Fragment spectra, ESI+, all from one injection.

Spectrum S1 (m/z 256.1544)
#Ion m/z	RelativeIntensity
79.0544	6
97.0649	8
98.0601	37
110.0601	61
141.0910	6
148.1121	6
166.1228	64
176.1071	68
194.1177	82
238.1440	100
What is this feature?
Ion C13H22NO4+, likely [M+H]+ of C13H21NO4; structure open. Estimated probability 0.87. Observed at 4.8 min.
Fragment ions: 79.0544 C6H7+ | 97.0649 C6H9O+ | 98.0601 C5H8NO+ | 110.0601 C6H8NO+ | 141.0910 C8H13O2+ | 148.1121 C10H14N+ | 166.1228 C10H16NO+ (loss of C3H6O3) | 176.1071 C11H14NO+ (loss of C2H8O3) | 194.1177 C11H16NO2+ (loss of C2H6O2) | 238.1440 C13H20NO3+ (loss of H2O)

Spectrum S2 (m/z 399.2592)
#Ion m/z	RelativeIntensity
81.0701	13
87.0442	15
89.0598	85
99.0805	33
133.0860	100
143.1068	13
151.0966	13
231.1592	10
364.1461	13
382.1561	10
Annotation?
Ion C18H39O9+, likely [M+H]+ of C18H38O9; structure open. Estimated probability 0.93. Observed at 4.8 min.
Fragment ions: 81.0701 C6H9+ | 87.0442 C4H7O2+ | 89.0598 C4H9O2+ | 99.0805 C6H11O+ | 133.0860 C6H13O3+ | 143.1068 C8H15O2+ | 151.0966 C6H15O4+

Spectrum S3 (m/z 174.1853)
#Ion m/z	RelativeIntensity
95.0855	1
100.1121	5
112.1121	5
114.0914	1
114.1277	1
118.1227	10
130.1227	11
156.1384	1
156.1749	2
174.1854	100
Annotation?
Ion C10H24NO+, likely [M+H]+ of C10H23NO; structure open. Likely class: Organonitrogen compounds. Estimated probability 0.98. Observed at 4.6 min.
Fragment ions: 95.0855 C7H11+ (loss of C3H13NO) | 100.1121 C6H14N+ (loss of C4H10O) | 112.1121 C7H14N+ (loss of C3H10O) | 114.1277 C7H16N+ (loss of C3H8O) | 118.1227 C6H16NO+ (loss of C4H8) | 130.1227 C7H16NO+ (loss of C3H8) | 156.1749 C10H22N+ (loss of H2O) | 174.1854 C10H24NO+ (precursor)
Chance of each structure for C10H23NO [M+H]+: 0.44 2-(dibutylamino)ethanol, CCCCN(CCO)CCCC | 0.56 none of these

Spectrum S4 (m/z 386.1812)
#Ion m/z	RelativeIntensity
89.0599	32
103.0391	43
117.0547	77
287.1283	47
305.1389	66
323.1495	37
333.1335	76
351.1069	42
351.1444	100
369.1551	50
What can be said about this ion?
Composition C18H28NO8+; not identified further. Estimated probability 1.00. Observed at 4.6 min.
Fragment ions: 89.0599 C4H9O2+ | 103.0391 C4H7O3+ | 117.0547 C5H9O3+ | 287.1283 C17H19O4+ (loss of CH9NO4) | 305.1389 C17H21O5+ (loss of CH7NO3) | 323.1495 C17H23O6+ (loss of CH5NO2) | 333.1335 C18H21O6+ (loss of 2 H2O + NH3) | 351.1444 C18H23O7+ (loss of H2O + NH3) | 369.1551 C18H25O8+ (loss of NH3)

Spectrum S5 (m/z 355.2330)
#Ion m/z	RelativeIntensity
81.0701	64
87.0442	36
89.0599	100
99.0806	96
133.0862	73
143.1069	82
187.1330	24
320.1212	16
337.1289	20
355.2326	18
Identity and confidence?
Ion C16H35O8+, likely [M+H]+ of C16H34O8; structure open. Estimated probability 0.95. Observed at 4.5 min.
Fragment ions: 81.0701 C6H9+ | 87.0442 C4H7O2+ | 89.0599 C4H9O2+ | 99.0806 C6H11O+ | 133.0862 C6H13O3+ | 143.1069 C8H15O2+ | 187.1330 C10H19O3+ | 355.2326 C16H35O8+ (precursor)

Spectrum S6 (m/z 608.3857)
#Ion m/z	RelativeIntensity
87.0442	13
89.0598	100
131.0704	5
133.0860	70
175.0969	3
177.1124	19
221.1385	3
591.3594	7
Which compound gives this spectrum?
Level 3: C26H54O14 | [M+NH4]+ | HO-PEG13-OH or isomer | OCCOCCOCCOCCOCCOCCOCCOCCOCCOCCOCCOCCOCCO. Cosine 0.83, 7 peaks. Observed at 4.5 min.
Fragment ions: 87.0442 C4H7O2+ | 89.0598 C4H9O2+ | 133.0860 C6H13O3+ | 177.1124 C8H17O4+ | 221.1385 C10H21O5+

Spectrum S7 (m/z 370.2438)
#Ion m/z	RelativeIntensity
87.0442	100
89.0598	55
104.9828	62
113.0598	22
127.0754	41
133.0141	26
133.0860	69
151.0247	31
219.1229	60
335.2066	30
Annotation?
Ion C16H36NO8+, likely [M+NH4]+ of C16H32O8; structure open. Estimated probability 0.95. Observed at 4.8 min.
Fragment ions: 87.0442 C4H7O2+ | 89.0598 C4H9O2+ | 104.9828 C2HO5+ | 113.0598 C6H9O2+ | 127.0754 C7H11O2+ | 133.0141 C4H5O5+ | 133.0860 C6H13O3+ | 151.0247 C4H7O6+ | 335.2066 C16H31O7+ (loss of H2O + NH3)

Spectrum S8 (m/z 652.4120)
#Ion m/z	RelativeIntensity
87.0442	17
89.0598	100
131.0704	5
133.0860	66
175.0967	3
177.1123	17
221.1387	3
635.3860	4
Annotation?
[M+NH4]+ of C28H58O15. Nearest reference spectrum HO-PEG14-OH, OCCOCCOCCOCCOCCOCCOCCOCCOCCOCCOCCOCCOCCOCCO; the fit is partial, so an isomer is as likely. Observed at 4.7 min.
Fragment ions: 87.0442 C4H7O2+ | 89.0598 C4H9O2+ | 131.0704 C6H11O3+ | 133.0860 C6H13O3+ | 175.0967 C8H15O4+ | 177.1123 C8H17O4+ | 221.1387 C10H21O5+ | 635.3860 C28H59O15+ (loss of NH3)

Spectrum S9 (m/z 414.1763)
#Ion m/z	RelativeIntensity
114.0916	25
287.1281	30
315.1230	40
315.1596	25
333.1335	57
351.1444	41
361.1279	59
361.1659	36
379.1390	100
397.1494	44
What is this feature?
Composition C19H28NO9+; not identified further. Estimated probability 1.00. Observed at 4.5 min.
Fragment ions: 287.1281 C17H19O4+ | 315.1230 C18H19O5+ (loss of CH9NO4) | 333.1335 C18H21O6+ (loss of CH7NO3) | 351.1444 C18H23O7+ (loss of CH5NO2) | 361.1279 C19H21O7+ (loss of 2 H2O + NH3) | 379.1390 C19H23O8+ (loss of H2O + NH3) | 397.1494 C19H25O9+ (loss of NH3)

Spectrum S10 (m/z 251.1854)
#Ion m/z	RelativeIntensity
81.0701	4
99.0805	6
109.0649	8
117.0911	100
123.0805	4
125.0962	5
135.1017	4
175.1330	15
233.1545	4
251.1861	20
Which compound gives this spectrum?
Ion C12H27O5+, likely [M+H]+ of C12H26O5; structure open. Likely class: Organooxygen compounds. Estimated probability 0.98. Observed at 4.6 min.
Fragment ions: 99.0805 C6H11O+ | 109.0649 C7H9O+ | 117.0911 C6H13O2+ | 125.0962 C8H13O+ | 135.1017 C6H15O3+ | 175.1330 C9H19O3+ (loss of C3H8O2) | 251.1861 C12H27O5+ (precursor)
Chance of each structure for C12H26O5 [M+H]+: 0.16 Tetrapropylene glycol, CC(O)COC(C)COC(C)COC(C)CO | 0.07 3-[3-[3-(3-hydroxypropoxy)propoxy]propoxy]propan-1-ol, OCCCOCCCOCCCOCCCO | 0.06 CC(O)COC(C)COCC(C)OCC(C)O | 0.04 CC(O)COCC(C)OC(C)COCC(C)O | 0.67 none of these

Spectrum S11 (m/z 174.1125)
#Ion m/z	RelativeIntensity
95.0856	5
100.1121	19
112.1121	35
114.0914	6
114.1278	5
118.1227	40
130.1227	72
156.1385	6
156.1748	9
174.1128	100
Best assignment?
Composition C8H16NO3+; not identified further. Possibly formed in the source. Estimated probability 0.99. Observed at 4.6 min.
Fragment ions: 95.0856 C7H11+ (loss of CH5NO3) | 100.1121 C6H14N+ (loss of C2H2O3) | 112.1121 C7H14N+ (loss of CH2O3) | 114.0914 C6H12NO+ (loss of C2H4O2) | 118.1227 C6H16NO+ (loss of C2O2) | 130.1227 C7H16NO+ (loss of CO2) | 174.1128 C8H16NO3+ (precursor)

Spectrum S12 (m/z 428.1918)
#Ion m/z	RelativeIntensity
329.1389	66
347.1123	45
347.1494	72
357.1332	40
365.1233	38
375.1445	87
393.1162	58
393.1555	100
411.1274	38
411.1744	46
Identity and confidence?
Ion C20H30NO9+, likely [M+NH4]+ of C20H26O9; structure open. Estimated probability 0.98. Observed at 4.6 min.
Fragment ions: 329.1389 C19H21O5+ (loss of CH9NO4) | 347.1123 C18H19O7+ (loss of C2H11NO2) | 347.1494 C19H23O6+ (loss of CH7NO3) | 357.1332 C20H21O6+ (loss of H9NO3) | 365.1233 C18H21O8+ (loss of C2H9NO) | 375.1445 C20H23O7+ (loss of 2 H2O + NH3) | 393.1555 C20H25O8+ (loss of H2O + NH3)

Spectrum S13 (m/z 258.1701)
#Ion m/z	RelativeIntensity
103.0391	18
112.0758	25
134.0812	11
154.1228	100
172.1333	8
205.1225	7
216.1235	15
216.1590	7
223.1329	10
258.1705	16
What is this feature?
Composition C13H24NO4+; not identified further. Estimated probability 0.95. Observed at 4.6 min.
Fragment ions: 103.0391 C4H7O3+ | 112.0758 C6H10NO+ | 134.0812 C5H12NO3+ | 154.1228 C9H16NO+ | 172.1333 C9H18NO2+ (loss of C4H6O2) | 205.1225 C13H17O2+ (loss of 2 H2O + NH3) | 216.1235 C10H18NO4+ (loss of C3H6) | 216.1590 C11H22NO3+ (loss of C2H2O) | 223.1329 C13H19O3+ (loss of H2O + NH3) | 258.1705 C13H24NO4+ (precursor)

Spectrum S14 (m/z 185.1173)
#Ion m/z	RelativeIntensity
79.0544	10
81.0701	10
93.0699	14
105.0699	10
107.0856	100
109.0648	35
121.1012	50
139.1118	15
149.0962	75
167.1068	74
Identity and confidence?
Ion C10H17O3+, likely [M+H]+ of C10H16O3; structure open. Estimated probability 0.94. Observed at 4.7 min.
Fragment ions: 79.0544 C6H7+ | 81.0701 C6H9+ | 93.0699 C7H9+ (loss of C3H8O3) | 105.0699 C8H9+ (loss of C2H8O3) | 107.0856 C8H11+ (loss of C2H6O3) | 109.0648 C7H9O+ (loss of C3H8O2) | 121.1012 C9H13+ (loss of CH2O2 + H2O) | 139.1118 C9H15O+ (loss of CH2O2) | 149.0962 C10H13O+ (loss of 2 H2O) | 167.1068 C10H15O2+ (loss of H2O)
Chance of each structure for C10H16O3 [M+H]+: 0.16 3-isopropenyl-6-oxoheptanoic acid, C=C(C)C(CCC(C)=O)CC(=O)O | 0.08 CC(=O)CCCCC1CCC(=O)O1 (in silico) | 0.76 none of these

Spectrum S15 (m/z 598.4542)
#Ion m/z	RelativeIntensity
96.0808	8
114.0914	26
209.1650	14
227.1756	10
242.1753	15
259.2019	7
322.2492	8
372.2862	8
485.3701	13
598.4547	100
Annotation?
Ion C31H60N5O6+, likely [M+H]+ of C31H59N5O6; structure open. Estimated probability 0.99. Observed at 4.9 min.
Fragment ions: 96.0808 C6H10N+ | 114.0914 C6H12NO+ | 209.1650 C12H21N2O+ | 227.1756 C12H23N2O2+ | 242.1753 C13H24NO3+ | 259.2019 C13H27N2O3+ | 322.2492 C18H32N3O2+ | 372.2862 C19H38N3O4+ | 485.3701 C25H49N4O5+ | 598.4547 C31H60N5O6+ (precursor)
Chance of each structure for C31H59N5O6 [M+H]+: 0.18 COC(=O)CCCCCNC(=O)CCCCCNC(=O)CCCCCNC(=O)CCCCCNC(=O)CCCCCN (in silico) | 0.82 none of these

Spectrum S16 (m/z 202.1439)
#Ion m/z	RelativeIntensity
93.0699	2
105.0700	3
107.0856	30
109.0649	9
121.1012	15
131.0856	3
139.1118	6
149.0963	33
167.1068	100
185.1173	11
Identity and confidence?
Ion C10H20NO3+, likely [M+NH4]+ of C10H16O3; structure open. Likely class: Lactones. Estimated probability 0.99. Observed at 4.5 min.
Fragment ions: 107.0856 C8H11+ (loss of C2H9NO3) | 109.0649 C7H9O+ (loss of C3H11NO2) | 121.1012 C9H13+ (loss of CH7NO3) | 139.1118 C9H15O+ (loss of CH5NO2) | 149.0963 C10H13O+ (loss of 2 H2O + NH3) | 167.1068 C10H15O2+ (loss of H2O + NH3) | 185.1173 C10H17O3+ (loss of NH3)
Chance of each structure for C10H16O3 [M+NH4]+: 0.17 CC(=O)CCCCC1CCC(=O)O1 (in silico) | 0.03 CC(=O)CCC1CC(=O)OC1(C)C | 0.03 6,6-dimethyl-5-(2-oxopropyl)oxan-2-one, CC(=O)CC1CCC(=O)OC1(C)C | 0.77 none of these

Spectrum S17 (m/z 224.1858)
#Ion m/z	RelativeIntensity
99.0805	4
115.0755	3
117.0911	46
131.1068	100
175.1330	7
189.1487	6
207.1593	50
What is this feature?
Ion C10H26NO4+, likely [M+NH4]+ of C10H22O4; structure open. Estimated probability 0.99. Observed at 4.5 min.
Fragment ions: 99.0805 C6H11O+ | 117.0911 C6H13O2+ | 131.1068 C7H15O2+ (loss of C3H11NO2) | 175.1330 C9H19O3+ (loss of CH7NO) | 189.1487 C10H21O3+ (loss of H2O + NH3) | 207.1593 C10H23O4+ (loss of NH3)
Chance of each structure for C10H22O4 [M+NH4]+: 0.08 COCC(C)OCC(C)OCC(C)O | 0.07 3-[3-(3-methoxypropoxy)propoxy]propan-1-ol, COCCCOCCCOCCCO | 0.07 1-[1-(2-methoxypropoxy)propan-2-yloxy]propan-2-ol, COC(C)COCC(C)OCC(C)O | 0.03 1-[2-(2-methoxypropoxy)propoxy]propan-2-ol, COC(C)COC(C)COCC(C)O | 0.75 none of these

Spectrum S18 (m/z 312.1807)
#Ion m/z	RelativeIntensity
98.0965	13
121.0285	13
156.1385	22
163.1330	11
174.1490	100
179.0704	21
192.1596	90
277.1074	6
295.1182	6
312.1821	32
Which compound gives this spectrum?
Composition C16H26NO5+; not identified further. Likely class: Benzene and substituted derivatives. Estimated probability 0.99. Observed at 4.6 min.
Fragment ions: 98.0965 C6H12N+ | 121.0285 C7H5O2+ | 156.1385 C9H18NO+ | 163.1330 C8H19O3+ | 174.1490 C9H20NO2+ | 179.0704 C10H11O3+ | 192.1596 C9H22NO3+ | 312.1821 C16H26NO5+ (precursor)

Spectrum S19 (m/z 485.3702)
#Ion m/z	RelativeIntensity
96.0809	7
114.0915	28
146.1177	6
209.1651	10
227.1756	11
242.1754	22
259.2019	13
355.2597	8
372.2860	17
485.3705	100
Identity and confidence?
Ion C25H49N4O5+, likely [M+H]+ of C25H48N4O5; structure open. Estimated probability 1.00. Observed at 4.5 min.
Fragment ions: 96.0809 C6H10N+ | 114.0915 C6H12NO+ | 146.1177 C7H16NO2+ | 209.1651 C12H21N2O+ | 227.1756 C12H23N2O2+ | 242.1754 C13H24NO3+ | 259.2019 C13H27N2O3+ | 355.2597 C19H35N2O4+ | 372.2860 C19H38N3O4+ | 485.3705 C25H49N4O5+ (precursor)
Chance of each structure for C25H48N4O5 [M+H]+: 0.21 COC(=O)CCCCCNC(=O)CCCCCNC(=O)CCCCCNC(=O)CCCCCN (in silico) | 0.79 none of these

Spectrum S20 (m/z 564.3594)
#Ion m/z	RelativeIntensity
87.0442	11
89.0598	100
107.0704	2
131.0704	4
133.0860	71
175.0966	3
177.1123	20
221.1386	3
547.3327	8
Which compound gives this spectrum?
Level 2: dodecaethylene glycol | C24H50O13 | [M+NH4]+ | OCCOCCOCCOCCOCCOCCOCCOCCOCCOCCOCCOCCO. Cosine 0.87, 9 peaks. Observed at 4.5 min.
Fragment ions: 87.0442 C4H7O2+ | 89.0598 C4H9O2+ from *CCOCCO | 131.0704 C6H11O3+ | 133.0860 C6H13O3+ from *CCOCCOCCO | 175.0966 C8H15O4+ | 177.1123 C8H17O4+ from *CCOCCOCCOCCO | 221.1386 C10H21O5+ from *CCOCCOCCOCCOCCO | 547.3327 C24H51O13+ (loss of NH3)

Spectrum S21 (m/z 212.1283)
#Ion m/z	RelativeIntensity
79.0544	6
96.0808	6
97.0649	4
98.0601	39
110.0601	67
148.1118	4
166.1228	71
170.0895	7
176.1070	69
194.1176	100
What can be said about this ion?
Ion C11H18NO3+, likely [M+H]+ of C11H17NO3; structure open. Estimated probability 0.91. Observed at 4.6 min.
Fragment ions: 79.0544 C6H7+ | 96.0808 C6H10N+ | 97.0649 C6H9O+ | 98.0601 C5H8NO+ | 110.0601 C6H8NO+ | 148.1118 C10H14N+ (loss of CH2O2 + H2O) | 166.1228 C10H16NO+ (loss of CH2O2) | 176.1070 C11H14NO+ (loss of 2 H2O) | 194.1176 C11H16NO2+ (loss of H2O)

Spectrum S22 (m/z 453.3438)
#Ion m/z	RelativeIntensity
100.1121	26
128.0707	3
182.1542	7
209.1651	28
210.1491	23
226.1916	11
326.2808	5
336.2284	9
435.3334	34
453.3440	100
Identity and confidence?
Composition C24H45N4O4+; not identified further. Likely class: Lactams. Estimated probability 1.00. Observed at 4.7 min.
Fragment ions: 100.1121 C6H14N+ | 128.0707 C6H10NO2+ | 182.1542 C11H20NO+ | 209.1651 C12H21N2O+ | 210.1491 C12H20NO2+ | 226.1916 C12H24N3O+ | 326.2808 C18H36N3O2+ | 336.2284 C18H30N3O3+ | 435.3334 C24H43N4O3+ (loss of H2O) | 453.3440 C24H45N4O4+ (precursor)

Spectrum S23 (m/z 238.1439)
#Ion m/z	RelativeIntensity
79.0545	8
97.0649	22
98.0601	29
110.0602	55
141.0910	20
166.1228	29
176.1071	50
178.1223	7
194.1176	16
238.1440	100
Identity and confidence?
Composition C13H20NO3+; not identified further. Estimated probability 0.99. Observed at 4.8 min.
Fragment ions: 79.0545 C6H7+ | 97.0649 C6H9O+ | 98.0601 C5H8NO+ | 110.0602 C6H8NO+ | 141.0910 C8H13O2+ (loss of C5H7NO) | 166.1228 C10H16NO+ (loss of C3H4O2) | 176.1071 C11H14NO+ (loss of C2H6O2) | 178.1223 C11H16NO+ (loss of C2H4O2) | 194.1176 C11H16NO2+ (loss of C2H4O) | 238.1440 C13H20NO3+ (precursor)

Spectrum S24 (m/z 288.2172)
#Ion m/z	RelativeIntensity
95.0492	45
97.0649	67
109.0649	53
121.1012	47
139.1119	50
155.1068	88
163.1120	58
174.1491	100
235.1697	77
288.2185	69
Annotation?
Composition C15H30NO4+; not identified further. Estimated probability 1.00. Observed at 4.6 min.
Fragment ions: 95.0492 C6H7O+ | 97.0649 C6H9O+ | 109.0649 C7H9O+ | 121.1012 C9H13+ | 139.1119 C9H15O+ | 155.1068 C9H15O2+ | 174.1491 C9H20NO2+ | 235.1697 C15H23O2+ (loss of 2 H2O + NH3) | 288.2185 C15H30NO4+ (precursor)

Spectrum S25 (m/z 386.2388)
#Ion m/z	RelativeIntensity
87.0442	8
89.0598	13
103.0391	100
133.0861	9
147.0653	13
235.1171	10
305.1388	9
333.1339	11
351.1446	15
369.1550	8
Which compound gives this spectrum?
Ion C16H36NO9+, likely [M+NH4]+ of C16H32O9; structure open. Estimated probability 0.97. Observed at 4.5 min.
Fragment ions: 87.0442 C4H7O2+ | 89.0598 C4H9O2+ | 103.0391 C4H7O3+ | 133.0861 C6H13O3+ | 147.0653 C6H11O4+

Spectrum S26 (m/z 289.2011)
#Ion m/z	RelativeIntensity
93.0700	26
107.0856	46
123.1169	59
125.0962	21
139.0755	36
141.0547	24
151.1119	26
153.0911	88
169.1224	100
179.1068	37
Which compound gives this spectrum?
Ion C15H29O5+, likely [M+H]+ of C15H28O5; structure open. Estimated probability 0.91. Observed at 4.8 min.
Fragment ions: 93.0700 C7H9+ | 107.0856 C8H11+ | 123.1169 C9H15+ | 125.0962 C8H13O+ | 139.0755 C8H11O2+ | 141.0547 C7H9O3+ | 151.1119 C10H15O+ | 153.0911 C9H13O2+ | 169.1224 C10H17O2+

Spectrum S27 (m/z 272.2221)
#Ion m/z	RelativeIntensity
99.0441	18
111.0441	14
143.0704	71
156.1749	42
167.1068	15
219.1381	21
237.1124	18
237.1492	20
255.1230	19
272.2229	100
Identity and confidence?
Ion C15H30NO3+, likely [M+H]+ of C15H29NO3; structure open. Estimated probability 0.95. Observed at 4.7 min.
Fragment ions: 99.0441 C5H7O2+ | 111.0441 C6H7O2+ | 143.0704 C7H11O3+ | 156.1749 C10H22N+ | 272.2229 C15H30NO3+ (precursor)

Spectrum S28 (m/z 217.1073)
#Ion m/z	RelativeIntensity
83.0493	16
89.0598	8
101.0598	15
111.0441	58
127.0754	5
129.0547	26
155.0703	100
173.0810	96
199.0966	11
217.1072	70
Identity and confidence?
Composition C10H17O5+; not identified further. Estimated probability 0.99. Observed at 4.7 min.
Fragment ions: 83.0493 C5H7O+ | 89.0598 C4H9O2+ | 101.0598 C5H9O2+ | 111.0441 C6H7O2+ | 127.0754 C7H11O2+ (loss of C3H6O3) | 129.0547 C6H9O3+ (loss of C4H8O2) | 155.0703 C8H11O3+ (loss of C2H6O2) | 173.0810 C8H13O4+ (loss of C2H4O) | 199.0966 C10H15O4+ (loss of H2O) | 217.1072 C10H17O5+ (precursor)

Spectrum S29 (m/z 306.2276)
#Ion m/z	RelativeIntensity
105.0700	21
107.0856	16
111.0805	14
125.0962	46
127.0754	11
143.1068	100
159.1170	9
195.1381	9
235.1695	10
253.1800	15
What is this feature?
Ion C15H32NO5+, likely [M+NH4]+ of C15H28O5; structure open. Estimated probability 0.98. Observed at 4.6 min.
Fragment ions: 105.0700 C8H9+ | 107.0856 C8H11+ | 111.0805 C7H11O+ | 125.0962 C8H13O+ | 127.0754 C7H11O2+ | 143.1068 C8H15O2+ | 159.1170 C12H15+ | 195.1381 C12H19O2+ | 235.1695 C15H23O2+ (loss of H9NO3) | 253.1800 C15H25O3+ (loss of 2 H2O + NH3)

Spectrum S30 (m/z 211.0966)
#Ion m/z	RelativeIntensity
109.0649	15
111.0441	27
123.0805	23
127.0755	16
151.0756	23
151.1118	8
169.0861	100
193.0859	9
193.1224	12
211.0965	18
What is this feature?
Ion C11H15O4+, likely [M+H]+ of C11H14O4; structure open. Estimated probability 0.83. Observed at 4.6 min.
Fragment ions: 109.0649 C7H9O+ | 111.0441 C6H7O2+ | 123.0805 C8H11O+ (loss of C3H4O3) | 127.0755 C7H11O2+ (loss of C4H4O2) | 151.0756 C9H11O2+ (loss of C2H4O2) | 169.0861 C9H13O3+ (loss of C2H2O) | 193.0859 C11H13O3+ (loss of H2O) | 211.0965 C11H15O4+ (precursor)

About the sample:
Source given for the study: environmental samples
Instrument: Q Exactive
Study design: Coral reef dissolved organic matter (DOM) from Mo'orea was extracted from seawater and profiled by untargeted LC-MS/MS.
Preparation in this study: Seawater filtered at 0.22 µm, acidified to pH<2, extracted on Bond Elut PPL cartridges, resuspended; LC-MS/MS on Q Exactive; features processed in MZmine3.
Sample metadata: material: seawater DOM (PPL extract); method: Q Exactive LC-MS/MS, PPL extract; setting: coral reef, Mo'orea
Title: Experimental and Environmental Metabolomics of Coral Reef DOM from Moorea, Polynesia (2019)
